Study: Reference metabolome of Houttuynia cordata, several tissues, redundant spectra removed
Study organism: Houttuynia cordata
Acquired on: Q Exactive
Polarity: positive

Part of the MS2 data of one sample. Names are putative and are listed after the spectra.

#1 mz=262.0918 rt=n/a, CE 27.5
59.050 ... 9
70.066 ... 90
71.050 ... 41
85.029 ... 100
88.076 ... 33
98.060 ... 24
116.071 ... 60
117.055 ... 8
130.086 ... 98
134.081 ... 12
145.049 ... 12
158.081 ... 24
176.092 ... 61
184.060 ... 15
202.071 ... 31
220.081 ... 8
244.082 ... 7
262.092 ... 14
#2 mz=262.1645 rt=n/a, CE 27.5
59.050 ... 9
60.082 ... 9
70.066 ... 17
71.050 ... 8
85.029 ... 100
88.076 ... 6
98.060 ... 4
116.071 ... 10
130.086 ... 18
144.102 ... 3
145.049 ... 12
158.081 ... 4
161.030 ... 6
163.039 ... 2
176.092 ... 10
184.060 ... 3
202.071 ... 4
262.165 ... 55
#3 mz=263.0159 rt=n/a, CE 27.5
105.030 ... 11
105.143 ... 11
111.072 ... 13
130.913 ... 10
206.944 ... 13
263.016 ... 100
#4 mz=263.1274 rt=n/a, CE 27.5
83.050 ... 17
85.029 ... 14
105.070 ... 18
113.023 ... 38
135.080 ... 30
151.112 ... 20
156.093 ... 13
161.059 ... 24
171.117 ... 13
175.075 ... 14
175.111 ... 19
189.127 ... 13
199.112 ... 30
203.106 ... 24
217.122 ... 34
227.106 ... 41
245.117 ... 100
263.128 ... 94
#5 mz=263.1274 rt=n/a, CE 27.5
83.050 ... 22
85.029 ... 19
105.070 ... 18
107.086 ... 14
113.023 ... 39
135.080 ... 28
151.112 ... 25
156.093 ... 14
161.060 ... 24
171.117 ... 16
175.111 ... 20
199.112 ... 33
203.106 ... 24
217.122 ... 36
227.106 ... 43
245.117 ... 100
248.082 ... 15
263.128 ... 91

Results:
1 (262.0918): Ion formula C10H16NO7+; adduct and structure open. Likely class: Carboxylic acids and derivatives. (p = 0.99).
Peak formulas, by exact mass: 262.092 = C10H16NO7+ precursor; 244.082 = C10H14NO6+; 220.081 = C8H14NO6+; 202.071 = C8H12NO5+; 184.060 = C8H10NO4+; 176.092 = C7H14NO4+; 158.081 = C7H12NO3+; 145.049 = C6H9O4+; 134.081 = C5H12NO3+; 130.086 = C6H12NO2+; 117.055 = C5H9O3+; 116.071 = C5H10NO2+; 98.060 = C5H8NO+; 88.076 = C4H10NO+; 85.029 = C4H5O2+; 71.050 = C4H7O+; 70.066 = C4H8N+; 59.050 = C3H7O+
2 (262.1645): Fragments are those of a acylcarnitine. Mass fits CAR 5:0;O, C12H23NO5, as [M+H]+.
Peak formulas, by exact mass: 262.165 = C12H24NO5+ precursor; 176.092 = C7H14NO4+; 158.081 = C7H12NO3+; 145.049 = C6H9O4+; 130.086 = C6H12NO2+; 116.071 = C5H10NO2+; 88.076 = C4H10NO+; 85.029 = C4H5O2+; 71.050 = C4H7O+; 70.066 = C4H8N+; 60.082 = C3H10N+; 59.050 = C3H7O+
3 (263.0159): Unknown.
4 (263.1274): C15H19O4+; most likely C15H18O4 as [M+H]+. No structure assigned. Likely class: Prenol lipids.
Peak formulas, by exact mass: 263.128 = C15H19O4+ precursor; 245.117 = C15H17O3+; 227.106 = C15H15O2+; 217.122 = C14H17O2+; 203.106 = C13H15O2+; 199.112 = C14H15O+; 189.127 = C13H17O+; 175.111 = C12H15O+; 175.075 = C11H11O2+; 171.117 = C13H15+; 161.059 = C10H9O2+; 156.093 = C12H12+•; 151.112 = C10H15O+; 135.080 = C9H11O+; 113.023 = C5H5O3+; 105.070 = C8H9+; 85.029 = C4H5O2+; 83.050 = C5H7O+
5 (263.1274): C15H19O4+; most likely C15H18O4 as [M+H]+. No structure assigned. Likely class: Prenol lipids.
Peak formulas, by exact mass: 263.128 = C15H19O4+ precursor; 245.117 = C15H17O3+; 227.106 = C15H15O2+; 217.122 = C14H17O2+; 203.106 = C13H15O2+; 199.112 = C14H15O+; 175.111 = C12H15O+; 171.117 = C13H15+; 161.060 = C10H9O2+; 156.093 = C12H12+•; 151.112 = C10H15O+; 135.080 = C9H11O+; 113.023 = C5H5O3+; 107.086 = C8H11+; 105.070 = C8H9+; 85.029 = C4H5O2+; 83.050 = C5H7O+
